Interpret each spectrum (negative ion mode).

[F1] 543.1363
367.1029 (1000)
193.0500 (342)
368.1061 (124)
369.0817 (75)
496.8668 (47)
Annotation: Ion C23H27O15-, likely [M-H]- of C23H28O15; structure open. CE 35.
Annotated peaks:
- 193.0500 C10H9O4-
- 367.1029 C17H19O9- (loss of C6H8O6)
- 369.0817 C16H17O10- (loss of C7H10O5)

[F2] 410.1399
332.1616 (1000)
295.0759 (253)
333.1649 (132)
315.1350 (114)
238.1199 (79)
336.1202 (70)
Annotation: Ion C18H24N3O6S-, likely [M-H]- of C18H25N3O6S; structure open. CE 35.
Annotated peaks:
- 238.1199 C11H16N3O3- (loss of C7H8O3S)
- 295.0759 C13H15N2O4S- (loss of C5H9NO2)
- 315.1350 C17H19N2O4- (loss of CH5NO2S)
- 332.1616 C17H22N3O4- (loss of CH2O2S)
- 336.1202 C15H18N3O6- (loss of C3H6S)

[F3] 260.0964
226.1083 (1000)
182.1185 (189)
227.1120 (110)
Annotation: Ion C11H18NO4S-, likely [M-H]- of C11H19NO4S; structure open. CE 35.
Annotated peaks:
- 182.1185 C10H16NO2- (loss of CH2O2S)
- 226.1083 C11H16NO4- (loss of H2S)

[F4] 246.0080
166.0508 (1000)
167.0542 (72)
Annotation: Ion C8H8NO6S-, likely [M-H]- of C8H9NO6S; structure open. CE 35.
Annotated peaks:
- 166.0508 C8H8NO3- (loss of SO3)
Possible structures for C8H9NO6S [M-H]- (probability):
- 16% [5-(2-aminoacetyl)-2-hydroxyphenyl] hydrogen sulfate, NCC(=O)c1ccc(O)c(OS(=O)(=O)O)c1
- 84% none of these

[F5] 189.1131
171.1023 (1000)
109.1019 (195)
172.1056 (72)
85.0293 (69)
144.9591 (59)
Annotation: Ion formula C9H17O4-; adduct and structure open. CE 35.
Annotated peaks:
- 85.0293 C4H5O2- (loss of C5H12O2)
- 109.1019 C8H13- (loss of CH4O4)
- 171.1023 C9H15O3- (loss of H2O)
